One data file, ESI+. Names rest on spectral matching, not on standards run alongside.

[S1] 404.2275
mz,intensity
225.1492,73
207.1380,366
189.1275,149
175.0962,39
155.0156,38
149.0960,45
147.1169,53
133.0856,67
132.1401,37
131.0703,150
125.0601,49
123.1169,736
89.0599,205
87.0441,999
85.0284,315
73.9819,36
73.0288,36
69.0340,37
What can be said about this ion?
Likely formula C19H30O8 ([M+NH4]+, ion C19H34NO8+). Likely class: Prenol lipids. (p = 0.97). It comes off at 2.2 min.
Structure candidates for C19H30O8 [M+NH4]+, most likely first: CC(=O)C=C(O)C1=C(C)CC(OC2OC(CO)C(O)C(O)C2O)CC1(C)C: 23%; CC(=O)C=CC12OC1(C)CC(OC1OC(CO)C(O)C(O)C1O)CC2(C)C: 8%; Sonchuionoside C, CC(=O)C=CC1=C(C)C(O)C(OC2OC(CO)C(O)C(O)C2O)CC1(C)C: 6%; Citroside A, CC(=O)C=C=C1C(C)(C)CC(O)CC1(C)OC1OC(CO)C(O)C(O)C1O: 4%; not listed: 59%
Annotated peaks: m/z 85.0284 C4H5O2+; m/z 87.0441 C4H7O2+; m/z 89.0599 C4H9O2+; m/z 123.1169 C9H15+; m/z 125.0601 C7H9O2+; m/z 131.0703 C6H11O3+; m/z 133.0856 C6H13O3+; m/z 147.1169 C11H15+; m/z 149.0960 C10H13O+; m/z 189.1275 C13H17O+; m/z 207.1380 C13H19O2+; m/z 225.1492 C13H21O3+

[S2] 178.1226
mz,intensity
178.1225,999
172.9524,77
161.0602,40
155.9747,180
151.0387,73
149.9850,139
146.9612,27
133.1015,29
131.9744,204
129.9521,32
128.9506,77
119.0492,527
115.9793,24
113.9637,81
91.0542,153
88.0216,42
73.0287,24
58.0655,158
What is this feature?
Ion formula C11H16NO+; adduct and structure open. (p = 0.99). It comes off at 2.0 min.
Structure candidates for C11H16NO [M]+, most likely first: (2-formylphenyl)methyl-trimethylazanium, C[N+](C)(C)Cc1ccccc1C=O: 30%; (3-formylphenyl)methyl-trimethylazanium, C[N+](C)(C)Cc1cccc(C=O)c1: 27%; trimethyl(phenacyl)azanium, C[N+](C)(C)CC(=O)c1ccccc1: 10%; (4-formylphenyl)methyl-trimethylazanium, C[N+](C)(C)Cc1ccc(C=O)cc1: 8%; not listed: 25%
Annotated peaks: m/z 58.0655 C3H8N+; m/z 91.0542 C7H7+ (loss of C4H9NO); m/z 119.0492 C8H7O+ (loss of C3H9N); m/z 133.1015 C10H13+ (loss of CH3NO); m/z 178.1225 C11H16NO+ precursor

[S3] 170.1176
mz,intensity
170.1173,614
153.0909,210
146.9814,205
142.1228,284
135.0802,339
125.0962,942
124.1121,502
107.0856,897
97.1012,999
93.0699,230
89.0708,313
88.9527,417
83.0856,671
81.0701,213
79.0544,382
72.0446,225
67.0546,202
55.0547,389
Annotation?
Ion formula C9H16NO2+; adduct and structure open. (p = 1.00). It comes off at 2.5 min.
Annotated peaks: m/z 55.0547 C4H7+; m/z 67.0546 C5H7+; m/z 72.0446 C3H6NO+ (loss of C6H10O); m/z 79.0544 C6H7+ (loss of C3H9NO2); m/z 81.0701 C6H9+ (loss of C3H7NO2); m/z 83.0856 C6H11+ (loss of C3H5NO2); m/z 93.0699 C7H9+ (loss of C2H7NO2); m/z 97.1012 C7H13+ (loss of C2H3NO2); m/z 107.0856 C8H11+ (loss of CH5NO2); m/z 124.1121 C8H14N+ (loss of CH2O2); m/z 125.0962 C8H13O+ (loss of CH3NO); m/z 135.0802 C9H11O+ (loss of H2O + NH3); m/z 142.1228 C8H16NO+ (loss of CO); m/z 153.0909 C9H13O2+ (loss of NH3); m/z 170.1173 C9H16NO2+ precursor

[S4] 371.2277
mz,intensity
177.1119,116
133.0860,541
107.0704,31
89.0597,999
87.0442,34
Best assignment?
Ion formula C16H35O9+; adduct and structure open. Likely class: Organooxygen compounds. (p = 0.99). It comes off at 2.4 min.
Annotated peaks: m/z 89.0597 C4H9O2+; m/z 133.0860 C6H13O3+; m/z 177.1119 C8H17O4+

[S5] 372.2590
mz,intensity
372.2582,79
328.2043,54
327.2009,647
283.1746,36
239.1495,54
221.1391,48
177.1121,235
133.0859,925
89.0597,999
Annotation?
Likely formula C16H34O8 ([M+NH4]+, ion C16H38NO8+). Likely class: Organooxygen compounds. (p = 0.95). It comes off at 2.2 min.
Structure candidates for C16H34O8 [M+NH4]+, most likely first: CCOCCOCCOCCOCCOCCOCCOCCO: 20%; not listed: 80%
Annotated peaks: m/z 89.0597 C4H9O2+; m/z 133.0859 C6H13O3+; m/z 177.1121 C8H17O4+; m/z 239.1495 C10H23O6+; m/z 327.2009 C14H31O8+ (loss of C2H7N); m/z 372.2582 C16H38NO8+ precursor

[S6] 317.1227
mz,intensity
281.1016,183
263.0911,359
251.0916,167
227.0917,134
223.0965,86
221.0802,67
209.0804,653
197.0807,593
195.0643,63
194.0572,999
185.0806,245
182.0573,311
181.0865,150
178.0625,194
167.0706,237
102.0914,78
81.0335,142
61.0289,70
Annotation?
Likely formula C14H20O8 ([M+H]+, ion C14H21O8+). (p = 0.95). It comes off at 2.1 min.
Annotated peaks: m/z 61.0289 C2H5O2+; m/z 81.0335 C5H5O+; m/z 167.0706 C9H11O3+; m/z 178.0625 C10H10O3+•; m/z 181.0865 C10H13O3+; m/z 182.0573 C9H10O4+•; m/z 185.0806 C9H13O4+; m/z 194.0572 C10H10O4+•; m/z 195.0643 C10H11O4+; m/z 197.0807 C10H13O4+; m/z 209.0804 C11H13O4+; m/z 221.0802 C12H13O4+ (loss of C2H8O4); m/z 223.0965 C12H15O4+ (loss of C2H6O4); m/z 227.0917 C11H15O5+ (loss of C3H6O3); m/z 251.0916 C13H15O5+ (loss of CH6O3); m/z 263.0911 C14H15O5+ (loss of 3 H2O); m/z 281.1016 C14H17O6+ (loss of 2 H2O)

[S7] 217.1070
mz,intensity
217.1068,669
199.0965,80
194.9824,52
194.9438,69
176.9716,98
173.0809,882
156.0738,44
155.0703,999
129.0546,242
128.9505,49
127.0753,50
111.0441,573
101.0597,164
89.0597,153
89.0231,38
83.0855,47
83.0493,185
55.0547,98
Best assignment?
Ion formula C10H17O5+; adduct and structure open. (p = 0.99). It comes off at 2.6 min.
Annotated peaks: m/z 55.0547 C4H7+; m/z 83.0493 C5H7O+; m/z 83.0855 C6H11+; m/z 89.0597 C4H9O2+; m/z 101.0597 C5H9O2+; m/z 111.0441 C6H7O2+; m/z 127.0753 C7H11O2+ (loss of C3H6O3); m/z 129.0546 C6H9O3+ (loss of C4H8O2); m/z 155.0703 C8H11O3+ (loss of C2H6O2); m/z 173.0809 C8H13O4+ (loss of C2H4O); m/z 199.0965 C10H15O4+ (loss of H2O); m/z 217.1068 C10H17O5+ precursor

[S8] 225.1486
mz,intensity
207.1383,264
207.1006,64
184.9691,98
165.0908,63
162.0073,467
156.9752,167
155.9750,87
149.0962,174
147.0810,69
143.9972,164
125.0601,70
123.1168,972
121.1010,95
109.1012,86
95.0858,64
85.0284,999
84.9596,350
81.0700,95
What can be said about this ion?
Ion formula C13H21O3+; adduct and structure open. (p = 0.98). It comes off at 2.2 min.
Annotated peaks: m/z 81.0700 C6H9+; m/z 85.0284 C4H5O2+; m/z 95.0858 C7H11+; m/z 109.1012 C8H13+; m/z 121.1010 C9H13+; m/z 123.1168 C9H15+; m/z 125.0601 C7H9O2+; m/z 147.0810 C10H11O+ (loss of C3H10O2); m/z 149.0962 C10H13O+ (loss of C3H8O2); m/z 165.0908 C10H13O2+ (loss of C3H8O); m/z 207.1383 C13H19O2+ (loss of H2O)

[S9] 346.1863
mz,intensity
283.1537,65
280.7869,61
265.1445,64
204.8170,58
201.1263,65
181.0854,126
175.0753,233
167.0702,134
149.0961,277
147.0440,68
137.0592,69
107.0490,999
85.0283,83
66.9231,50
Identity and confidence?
Likely formula C16H24O7 ([M+NH4]+, ion C16H28NO7+). (p = 0.95). It comes off at 2.6 min.
Structure candidates for C16H24O7 [M+NH4]+, most likely first: Rhododendrin, CC(CCc1ccc(O)cc1)OC1OC(CO)C(O)C(O)C1O: 17%; CC(O)CCc1ccc(OC2OC(CO)C(O)C(O)C2O)cc1: 4%; not listed: 79%
Annotated peaks: m/z 85.0283 C4H5O2+; m/z 107.0490 C7H7O+; m/z 137.0592 C8H9O2+; m/z 147.0440 C9H7O2+; m/z 149.0961 C10H13O+; m/z 167.0702 C9H11O3+; m/z 175.0753 C11H11O2+; m/z 181.0854 C10H13O3+; m/z 283.1537 C15H23O5+ (loss of CH5NO2)

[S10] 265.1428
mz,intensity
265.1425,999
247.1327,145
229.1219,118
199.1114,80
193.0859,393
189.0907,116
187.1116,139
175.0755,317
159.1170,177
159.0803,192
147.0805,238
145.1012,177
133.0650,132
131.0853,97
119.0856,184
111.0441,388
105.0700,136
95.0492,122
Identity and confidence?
Ion formula C15H21O4+; adduct and structure open. (p = 1.00). It comes off at 2.5 min.
Annotated peaks: m/z 95.0492 C6H7O+; m/z 105.0700 C8H9+; m/z 111.0441 C6H7O2+; m/z 119.0856 C9H11+; m/z 131.0853 C10H11+; m/z 133.0650 C9H9O+; m/z 145.1012 C11H13+; m/z 147.0805 C10H11O+; m/z 159.0803 C11H11O+; m/z 159.1170 C12H15+; m/z 175.0755 C11H11O2+ (loss of C4H10O2); m/z 187.1116 C13H15O+ (loss of C2H6O3); m/z 189.0907 C12H13O2+ (loss of C3H8O2); m/z 193.0859 C11H13O3+ (loss of C4H8O); m/z 199.1114 C14H15O+ (loss of CH6O3); m/z 229.1219 C15H17O2+ (loss of 2 H2O); m/z 247.1327 C15H19O3+ (loss of H2O); m/z 265.1425 C15H21O4+ precursor

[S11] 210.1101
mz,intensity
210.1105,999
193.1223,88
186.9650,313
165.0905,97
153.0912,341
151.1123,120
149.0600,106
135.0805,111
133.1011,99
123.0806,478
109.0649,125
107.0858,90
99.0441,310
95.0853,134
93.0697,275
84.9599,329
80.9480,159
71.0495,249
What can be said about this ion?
Likely formula C9H17NO3 ([M+Na]+, ion C9H17NNaO3+). Likely class: Fatty Acyls. Another ion of the same compound would help confirm this. (p = 0.91). It comes off at 2.5 min.
Annotated peaks: m/z 71.0495 C4H7O+; m/z 93.0697 C7H9+; m/z 95.0853 C7H11+; m/z 99.0441 C5H7O2+; m/z 107.0858 C8H11+; m/z 109.0649 C7H9O+; m/z 123.0806 C8H11O+ (loss of CH6NNaO2); m/z 135.0805 C9H11O+ (loss of H6NNaO2); m/z 153.0912 C9H13O2+ (loss of H4NNaO); m/z 210.1105 C9H17NNaO3+ precursor

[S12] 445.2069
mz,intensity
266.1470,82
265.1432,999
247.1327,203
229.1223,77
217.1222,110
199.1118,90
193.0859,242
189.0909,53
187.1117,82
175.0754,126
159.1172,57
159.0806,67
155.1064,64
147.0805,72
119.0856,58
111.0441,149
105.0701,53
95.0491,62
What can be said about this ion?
Level 2: C21H32O10 | [M+H]+ | CC(C=CC1(O)C2(C)COC1(C)CC(OC1OC(CO)C(O)C(O)C1O)C2)=CC(=O)O Stereochemistry is not determined. Class: Lipids and lipid-like molecules > Prenol lipids. It comes off at 2.6 min.
Annotated peaks: m/z 95.0491 C6H7O+; m/z 105.0701 C8H9+; m/z 111.0441 C6H7O2+; m/z 119.0856 C9H11+; m/z 147.0805 C10H11O+; m/z 159.0806 C11H11O+; m/z 159.1172 C12H15+; m/z 175.0754 C11H11O2+; m/z 187.1117 C13H15O+; m/z 189.0909 C12H13O2+; m/z 193.0859 C11H13O3+; m/z 199.1118 C14H15O+; m/z 217.1222 C14H17O2+; m/z 229.1223 C15H17O2+; m/z 247.1327 C15H19O3+; m/z 265.1432 C15H21O4+

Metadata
MS platform: Q Exactive
Method: C18 RP-UHPLC Q Exactive positive
Run type: blank
Dataset: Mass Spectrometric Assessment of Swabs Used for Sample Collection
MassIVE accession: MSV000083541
